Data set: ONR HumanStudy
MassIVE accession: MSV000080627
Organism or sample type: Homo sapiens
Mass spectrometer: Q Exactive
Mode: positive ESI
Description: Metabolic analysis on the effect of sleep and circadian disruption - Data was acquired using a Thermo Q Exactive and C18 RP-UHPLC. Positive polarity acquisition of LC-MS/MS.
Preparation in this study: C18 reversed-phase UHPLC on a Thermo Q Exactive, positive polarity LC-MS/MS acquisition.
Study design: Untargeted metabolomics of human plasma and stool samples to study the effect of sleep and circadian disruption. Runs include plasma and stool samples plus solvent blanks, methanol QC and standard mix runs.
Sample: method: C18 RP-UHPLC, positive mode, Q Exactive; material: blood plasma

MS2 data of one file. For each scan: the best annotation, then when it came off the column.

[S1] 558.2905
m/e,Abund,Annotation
165.0910,999,C10H13O2+
172.9454,358,
190.9555,258,
195.9604,216,
203.1071,428,C13H15O2+
213.9717,251,
329.2161,385,
347.2225,967,C21H31O4+
348.2280,196,
473.1965,330,
C27H44NO11+; most likely C27H40O11 as [M+NH4]+. No structure assigned. RT = 4.0 min

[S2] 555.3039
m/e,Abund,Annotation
70.0653,999,C4H8N+
112.0881,299,
157.1095,118,
209.1419,82,
237.1376,105,C16H17N2+
274.1569,88,
371.2137,77,
527.3091,629,C26H39N8O4+ loss of CO
528.3138,159,
555.3002,482,C27H39N8O5+ precursor
C27H39N8O5+; most likely C27H38N8O5 as [M+H]+. No structure assigned. RT = 2.2 min.
Ranked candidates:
  NC(N)=NCCCC(N)C(=O)N1CCCC1C(=O)N1CCCC1C(=O)NCC(=O)NC(Cc1ccccc1)C(=O)O as [M+H-H2O]+ (6%)
  N=C(N)NCCCC1NC(=O)C2CCCN2C(=O)C(Cc2ccccc2)NC(=O)CNC(=O)C2CCCN2C1=O as [M+H]+ (in silico) (6%)
  N=C(N)NCCCC(N)C(=O)N1CCCC1C(=O)N1CCCC1C(=O)NC(Cc1c[nH]c2ccccc12)C(=O)O as [M+H]+ (in silico) (3%)
  something else (85%)

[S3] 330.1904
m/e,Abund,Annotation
56.0499,265,C3H6N+
81.0700,144,C6H9+
100.0756,779,C5H10NO+
116.0705,346,C5H10NO2+
120.0822,86,
123.1167,247,C9H15+
142.0860,108,C7H12NO2+ loss of C9H16O4
198.1489,999,C11H20NO2+ loss of C5H8O4
199.1525,143,
330.1907,953,C16H28NO6+ precursor
Ion formula C16H28NO6+; adduct and structure open. RT = 2.3 min

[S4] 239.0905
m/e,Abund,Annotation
147.0800,31,
165.0544,49,C9H9O3+ loss of C3H6O2
179.0702,941,C10H11O3+ loss of C2H4O2
180.0736,140,
193.0860,999,C11H13O3+ loss of CH2O2
194.0894,148,
194.9433,37,
217.9589,36,
221.0805,124,C12H13O4+ loss of H2O
239.0907,395,C12H15O5+ precursor
C12H15O5+; most likely C12H14O5 as [M+H]+. No structure assigned. RT = 2.4 min.
Ranked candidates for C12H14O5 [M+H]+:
  3-carboxy-4-methyl-5-propylene-2-furanpropanoic acid, CC=Cc1oc(CCC(=O)O)c(C(=O)O)c1C (35%)
  3,4-dimethyl-5-carboxyethyl-2-furanacrylic acid, Cc1c(C=CC(=O)O)oc(CCC(=O)O)c1C (14%)
  CC1=CC(=O)C(CC(=O)O)(CC(=O)O)C(C)=C1 (4%)
  CC1=CC=C(C)C(CC(=O)O)(CC(=O)O)C1=O (3%)
  something else (44%)

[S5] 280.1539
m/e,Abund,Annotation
60.0813,62,C3H10N+
85.0284,999,C4H5O2+ loss of C11H17NO2
91.0549,48,C7H7+ loss of C8H15NO4
149.0255,137,
204.0469,108,
218.9322,44,
221.0830,89,
252.9157,40,
257.9711,92,
280.1535,390,C15H22NO4+ precursor
Ion formula C15H22NO4+; adduct and structure open. RT = 1.6 min

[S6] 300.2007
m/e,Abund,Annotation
70.0658,212,
89.0596,999,C4H9O2+
102.0923,57,
112.1007,168,
133.0861,481,C6H13O3+ loss of C6H17NO4
134.0908,66,
177.1128,119,
195.1243,46,
283.1735,422,C12H27O7+ loss of NH3
284.1793,57,
Ion formula C12H30NO7+; adduct and structure open. Class: Organooxygen compounds. RT = 1.4 min

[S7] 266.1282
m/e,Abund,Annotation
195.0667,8,
195.0917,294,C13H11N2+ loss of C3H5NO
196.0951,43,
266.1281,999,C16H16N3O+ precursor
C16H16N3O+; most likely C16H15N3O as [M+H]+. No structure assigned. RT = 1.9 min

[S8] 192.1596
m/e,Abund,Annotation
59.0495,62,C3H7O+ loss of C6H15NO2
98.0964,287,C6H12N+ loss of C3H10O3
114.0914,34,C6H12NO+ loss of C3H10O2
116.1070,122,C6H14NO+ loss of C3H8O2
138.1279,24,C9H16N+ loss of 3 H2O
156.1382,215,C9H18NO+ loss of 2 H2O
157.1416,27,
174.1489,819,C9H20NO2+ loss of H2O
175.1524,108,
192.1596,999,C9H22NO3+ precursor
C9H21NO3, seen as [M+H]+. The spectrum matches Triisopropanolamine, CC(O)CN(CC(C)O)CC(C)O (MSI level 2). Isomers are not excluded. RT = 0.3 min

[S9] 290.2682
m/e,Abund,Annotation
56.0500,42,C3H6N+
57.0703,37,C4H9+
58.0655,44,C3H8N+
74.0602,69,C3H8NO+
88.0756,70,C4H10NO+
118.0860,33,C5H12NO2+ loss of C11H24O
122.0811,76,C4H12NO3+ loss of C12H24
242.2474,324,C15H32NO+ loss of CH4O2
243.2510,74,
290.2681,999,C16H36NO3+ precursor
C16H36NO3+; most likely C16H35NO3 as [M+H]+. No structure assigned. RT = 4.2 min.
Ranked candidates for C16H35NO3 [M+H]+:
  N,N-bis(2-hydroxyethyl)dodecan-1-amine oxide, CCCCCCCCCCCC[N+]([O-])(CCO)CCO (49%)
  something else (51%)

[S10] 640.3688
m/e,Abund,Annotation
147.1168,97,C11H15+
159.1188,79,
173.1325,63,C13H17+
255.2100,999,C19H27+
256.2134,234,
273.2203,313,C19H29O+
274.2241,71,
429.3003,76,C27H41O4+
449.2538,191,C25H37O7+ loss of C8H17NO4
623.3409,63,C33H51O11+ loss of NH3
C33H54NO11+; most likely C33H50O11 as [M+NH4]+. No structure assigned. RT = 4.7 min

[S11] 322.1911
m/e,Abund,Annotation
83.0862,22,
100.1120,563,C6H14N+
101.1154,41,
195.0917,202,C13H11N2+ loss of C7H13NO
196.0975,24,
322.1906,999,C20H24N3O+ precursor
Tentative composition C20H24N3O+. RT = 3.7 min

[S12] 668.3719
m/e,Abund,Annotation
110.0712,999,C5H8N3+
223.1553,140,
248.1134,107,
251.1502,118,
260.1133,240,
278.1242,267,
296.1342,480,
409.2192,109,
466.2413,107,
668.3739,108,C29H50N9O9+ precursor
C29H50N9O9+; most likely C29H49N9O9 as [M+H]+. No structure assigned. Class: Polypeptides. RT = 1.8 min

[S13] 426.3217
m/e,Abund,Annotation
107.0865,33,C8H11+
159.1186,42,
213.1639,62,C16H21+
245.1573,49,
319.2469,41,C17H35O5+ loss of C7H9N
337.2520,56,C24H33O+ loss of H11NO4
355.2628,999,C24H35O2+ loss of H9NO3
356.2658,283,
373.2734,290,C24H37O3+ loss of 2 H2O + NH3
374.2765,96,
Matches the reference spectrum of cholic acid. Formula C24H40O5, ion [M+NH4]+, structure CC(CCC(=O)O)C1CCC2C3C(O)CC4CC(O)CCC4(C)C3CC(O)C12C. A positional isomer or stereoisomer could give the same spectrum. RT = 4.3 min

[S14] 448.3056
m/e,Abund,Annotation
145.1012,465,C11H13+
149.1325,178,C11H17+
309.2567,999,C23H33+ loss of C3H9NO5
310.2602,288,
337.2520,308,C24H33O+ loss of C2H9NO4
355.2628,502,C24H35O2+ loss of C2H7NO3
356.2654,148,
373.2738,149,C24H37O3+ loss of C2H5NO2
430.2949,191,C26H40NO4+ loss of H2O
448.3045,337,C26H42NO5+ precursor
C26H42NO5+; most likely C26H41NO5 as [M+H]+. No structure assigned. RT = 4.1 min.
Ranked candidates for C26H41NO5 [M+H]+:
  CC(CCC(=O)NCC(=O)O)C1CCC2C3CCC4CC(O)CCC4(C)C3CC(=O)C12C (in silico) (12%)
  something else (88%)

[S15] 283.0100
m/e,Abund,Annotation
117.0572,220,C8H7N+•
143.0729,243,C10H9N+•
223.9702,881,C9H7BrNO+ loss of C2H5NO
224.9734,115,
225.9682,633,
237.0019,64,C10H10BrN2+ loss of CH2O2
252.1125,63,
265.9803,999,C11H9BrNO2+ loss of NH3
266.9833,137,
267.9782,821,
C11H12BrN2O2+; most likely C11H11BrN2O2 as [M+H]+. No structure assigned. RT = 2.1 min.
Ranked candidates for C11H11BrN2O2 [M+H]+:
  5-Bromo-tryptophan, NC(Cc1c[nH]c2ccc(Br)cc12)C(=O)O (22%)
  2-amino-3-(6-bromo-1H-indol-3-yl)propanoic acid, NC(Cc1c[nH]c2cc(Br)ccc12)C(=O)O (21%)
  something else (57%)

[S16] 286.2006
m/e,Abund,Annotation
60.0811,101,C3H10N+
85.0284,999,C4H5O2+
86.0317,53,
97.1011,53,C7H13+ loss of C8H15NO4
125.0961,24,
144.1017,27,
227.1275,107,C12H19O4+ loss of C3H9N
286.2003,398,C15H28NO4+ precursor
Ion formula C15H28NO4+; adduct and structure open. RT = 2.7 min

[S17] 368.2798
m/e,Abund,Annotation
60.0811,136,C3H10N+
81.0706,69,C6H9+
85.0284,999,C4H5O2+
95.0863,57,C7H11+
123.1182,64,
124.0887,67,
189.1662,72,
269.1388,186,
348.6613,74,
368.2794,537,C21H38NO4+ precursor
Ion formula C21H38NO4+; adduct and structure open. RT = 4.4 min

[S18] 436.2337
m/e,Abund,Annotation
81.0704,111,C6H9+
117.0545,931,C5H9O3+
124.0883,243,
135.0803,510,C9H11O+
173.0984,235,
204.0464,119,
204.8447,69,
209.1171,999,C12H17O3+
210.1231,84,
251.1308,289,
C23H34NO7+; most likely C23H30O7 as [M+NH4]+. No structure assigned. RT = 3.9 min.
Ranked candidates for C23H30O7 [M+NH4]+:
  CC(=O)OCC(O)COc1ccc(C(C)(C)c2ccc(OCC(O)CO)cc2)cc1 (in silico) (20%)
  CC(=O)OC(CO)COc1ccc(C(C)(C)c2ccc(OCC(O)CO)cc2)cc1 (in silico) (4%)
  something else (76%)

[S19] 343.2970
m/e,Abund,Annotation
60.0816,21,
81.0704,22,
85.0284,275,C4H5O2+
95.0166,44,
95.0860,39,
109.1021,23,
184.0746,35,
240.2084,48,
240.2318,999,C15H30NO+ loss of C4H9NO2
241.2351,207,
[M]+ of C19H39N2O3: Lauramidopropyl betaine, CCCCCCCCCCCC(=O)NCCC[N+](C)(C)CC(=O)[O-], or an isomer much like it. RT = 4.2 min.
Ranked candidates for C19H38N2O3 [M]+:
  Lauramidopropyl betaine, CCCCCCCCCCCC(=O)NCCC[N+](C)(C)CC(=O)[O-] (97%)
  something else (3%)

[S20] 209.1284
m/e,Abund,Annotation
70.0654,367,C4H8N+ loss of C7H9NO2
80.9487,115,
84.0816,138,C5H10N+ loss of C6H7NO2
84.9599,140,
148.1121,999,C10H14N+ loss of CH3NO2
149.1155,165,
165.1408,109,
185.9306,108,
186.9653,259,
203.9384,401,
Ion formula C11H17N2O2+; adduct and structure open. RT = 0.9 min

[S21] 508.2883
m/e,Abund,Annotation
86.0972,165,C5H12N+
110.0712,688,C5H8N3+
178.1363,188,C12H18O+•
208.0717,210,C9H10N3O3+
223.1549,288,
225.0979,999,C9H13N4O3+
251.1505,321,
336.1723,237,
338.1803,250,
395.2039,449,C17H27N6O5+ loss of C6H11NO
C23H38N7O6+; most likely C23H37N7O6 as [M+H]+. No structure assigned. RT = 1.7 min

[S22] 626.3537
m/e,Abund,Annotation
76.0394,999,C2H6NO2+
85.0648,128,C5H9O+
135.1184,102,
161.1325,121,C12H17+
321.2570,157,C24H33+
339.2682,319,C24H35O+
414.2999,508,C26H40NO3+
415.3022,167,
432.3109,734,C26H42NO4+ loss of C6H10O7
433.3142,270,
C32H52NO11+; most likely C32H51NO11 as [M+H]+. No structure assigned. RT = 3.9 min.
Ranked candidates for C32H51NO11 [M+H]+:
  Glycochenodeoxycholic acid 3-glucuronide, CC(CCC(=O)NCC(=O)O)C1CCC2C3C(O)CC4CC(OC5OC(C(=O)O)C(O)C(O)C5O)CCC4(C)C3CCC12C (17%)
  CC(CCC(=O)NCC(=O)O)C1CCC2C3CCC4CC(OC5OC(C(=O)O)C(O)C(O)C5O)CCC4(C)C3CC(O)C12C (in silico) (12%)
  something else (71%)

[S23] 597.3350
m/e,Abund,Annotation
86.0972,161,C5H12N+
110.0716,169,C5H8N3+
167.0945,109,C9H13NO2+•
197.1059,143,C13H13N2+
207.0893,88,
208.0723,194,C9H10N3O3+
225.0978,999,
226.1044,148,
338.1808,212,
395.2077,57,
C26H45N8O8+; most likely C26H44N8O8 as [M+H]+. No structure assigned. RT = 1.7 min

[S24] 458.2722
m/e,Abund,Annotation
70.0654,287,C4H8N+
138.0663,78,C6H8N3O+
185.0945,97,C11H11N3+•
209.1034,108,C9H13N4O2+
215.1390,434,C10H19N2O3+
227.1138,665,C9H15N4O3+
228.1170,91,
244.1401,303,C9H18N5O3+
359.2033,134,C14H27N6O5+ loss of C5H9NO
458.2723,999,C19H36N7O6+ precursor
C19H36N7O6+; most likely C19H35N7O6 as [M+H]+. No structure assigned. Class: Polypeptides. RT = 0.4 min.
Ranked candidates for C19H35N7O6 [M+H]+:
  CC(C)C(NC(=O)C1CCCN1C(=O)C(CCCNC(=N)N)NC(=O)C(N)CO)C(=O)O (in silico) (20%)
  something else (80%)

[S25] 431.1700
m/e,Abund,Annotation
96.0060,33,
106.8946,28,
119.0620,27,
188.0725,56,
210.0543,52,C13H8NO2+
212.1212,190,
227.0789,999,
228.0856,162,
360.3394,28,
362.3577,27,
Ion formula C22H24N4NaO4+; adduct and structure open. RT = 0.7 min

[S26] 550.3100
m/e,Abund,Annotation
54.9353,28,
86.0971,138,C5H12N+
104.1069,999,C5H14NO+
163.8659,35,
184.0734,884,C5H15NO4P+
185.0789,42,
410.3462,38,
Ion formula C26H49NO9P+; adduct and structure open. Class: Glycerophospholipids. RT = 4.2 min

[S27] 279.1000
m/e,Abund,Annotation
56.0500,230,C3H6N+
84.0444,469,C4H6NO+ loss of C6H13NO4S
104.0528,854,C4H10NS+ loss of C6H9NO5
104.1069,444,
130.0500,185,C5H8NO3+ loss of C5H11NO2S
133.0319,638,C5H9O2S+ loss of C5H10N2O3
150.0584,999,C5H12NO2S+ loss of C5H7NO3
204.0439,190,
221.0186,584,
279.0987,292,C10H19N2O5S+ precursor
Level 3: C10H18N2O5S | [M+H]+ | gamma-Glutamylmethionine or isomer | C(CC(=O)NC(CCSC)C(=O)O)C(N)C(=O)O. RT = 0.4 min

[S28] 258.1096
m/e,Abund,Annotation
80.9479,38,
82.9449,36,
86.0964,63,C5H12N+ loss of C3H9O6P
104.1069,999,C5H14NO+ loss of C3H7O5P
105.1102,66,
124.9999,98,C2H6O4P+ loss of C6H15NO2
154.9691,109,
184.0733,65,C5H15NO4P+ loss of C3H6O2
212.9995,25,
258.1094,168,C8H21NO6P+ precursor
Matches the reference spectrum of Glycero-3-phosphocholine. Formula C8H21NO6P, ion [M]+, structure C[N+](C)(C)CCOP(=O)(O)OCC(O)CO. A positional isomer or stereoisomer could give the same spectrum. RT = 0.3 min

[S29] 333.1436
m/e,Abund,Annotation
174.0911,107,C11H12NO+ loss of C6H9NO4
191.0812,198,C10H11N2O2+ loss of C7H10O3
216.1020,85,C13H14NO2+ loss of C4H7NO3
227.1175,97,C14H15N2O+ loss of C3H6O4
255.1122,999,C15H15N2O2+ loss of C2H6O3
256.1158,173,
283.1068,123,C16H15N2O3+ loss of CH6O2
301.1172,406,C16H17N2O4+ loss of CH4O
302.1205,89,
333.1434,109,C17H21N2O5+ precursor
C17H21N2O5+; most likely C17H20N2O5 as [M+H]+. No structure assigned. RT = 2.9 min

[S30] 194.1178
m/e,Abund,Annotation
58.0656,165,C3H8N+ loss of C8H8O2
72.0810,999,C4H10N+ loss of C7H6O2
89.0598,132,
109.9587,242,
135.0441,556,C8H7O2+ loss of C3H9N
170.9730,170,
172.9527,332,
172.9798,136,
190.9641,167,
194.1175,964,C11H16NO2+ precursor
C11H16NO2+; most likely C11H15NO2 as [M+H]+. No structure assigned. RT = 1.1 min

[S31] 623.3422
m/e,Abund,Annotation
145.1011,78,C11H13+
147.1167,136,C11H15+
159.1165,101,C12H15+
161.1322,78,C12H17+
173.1323,81,C13H17+
255.2100,999,C19H27+
256.2133,229,
273.2202,275,C19H29O+
274.2236,62,
449.2530,116,C25H37O7+ loss of C8H14O4
C33H51O11+; most likely C33H50O11 as [M+H]+. No structure assigned. RT = 4.7 min.
Ranked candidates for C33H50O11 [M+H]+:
  CC1C2C(CC3C4CCC5CC(OC6OC(C(=O)O)C(O)C(O)C6O)CCC5(C)C4CCC32C)OC12CCC(C(=O)O)CO2 (in silico) (14%)
  something else (86%)

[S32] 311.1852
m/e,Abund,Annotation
57.0707,122,C4H9+
73.0291,103,C3H5O2+
153.0565,124,
156.0778,40,
209.1171,999,C12H17O3+ loss of C5H10O2
210.1237,171,C12H18O3+•
237.1118,910,C13H17O4+ loss of C4H10O
238.1160,173,
255.1216,176,C13H19O5+ loss of C4H8
293.1775,74,
C17H27O5+; most likely C17H26O5 as [M+H]+. No structure assigned. RT = 4.5 min

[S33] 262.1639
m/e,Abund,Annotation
80.9485,191,
82.9450,558,
85.0284,999,C4H5O2+ loss of C8H19NO3
86.0972,181,C5H12N+ loss of C7H12O5
130.0499,591,C5H8NO3+ loss of C7H16O2
145.0512,187,
164.9324,241,
218.0975,168,
222.1271,613,
262.1643,840,C12H24NO5+ precursor
Lipid: CAR 5:0;O (C12H23NO5, [M+H]+). RT = 0.4 min

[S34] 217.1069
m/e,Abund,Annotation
83.0491,178,C5H7O+ loss of C5H10O4
89.0596,165,C4H9O2+ loss of C6H8O3
101.0596,160,C5H9O2+ loss of C5H8O3
111.0440,688,C6H7O2+ loss of C4H10O3
129.0546,239,C6H9O3+ loss of C4H8O2
155.0702,999,C8H11O3+ loss of C2H6O2
156.0735,107,
173.0808,976,C8H13O4+ loss of C2H4O
174.0842,100,
217.1068,707,C10H17O5+ precursor
Ion formula C10H17O5+; adduct and structure open. RT = 2.2 min

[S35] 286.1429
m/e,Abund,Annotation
107.0495,128,C7H7O+ loss of C10H13NO2
135.0457,217,
175.0168,81,
201.0545,999,C12H9O3+ loss of C5H11N
202.0607,186,
235.8975,65,
240.9120,82,
268.2990,326,
269.3041,68,
286.1432,700,C17H20NO3+ precursor
Ion formula C17H20NO3+; adduct and structure open. Class: Benzodioxoles. RT = 4.6 min

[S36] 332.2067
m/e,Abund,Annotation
56.0499,324,C3H6N+
60.0814,76,C3H10N+
85.0284,538,C4H5O2+
118.0862,962,C5H12NO2+
119.0910,43,
123.1170,153,C9H15+
124.1121,999,C8H14N+
145.0507,35,
256.1537,230,C13H22NO4+ loss of C3H8O2
332.2107,465,
CAR 9:1;O2, C16H29NO6, [M+H]+; acylcarnitine by its class-specific fragments. The places of the oxygens and of any double bond are not determined. RT = 3.2 min

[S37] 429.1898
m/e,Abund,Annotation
69.0336,207,C4H5O+
81.0342,69,C5H5O+
111.0448,58,C6H7O2+
119.0855,999,C9H11+
120.0889,109,
129.0562,80,
133.0649,895,C9H9O+
134.0694,83,
135.0819,97,
147.0670,87,
Ion formula C24H29O7+; adduct and structure open. RT = 4.3 min
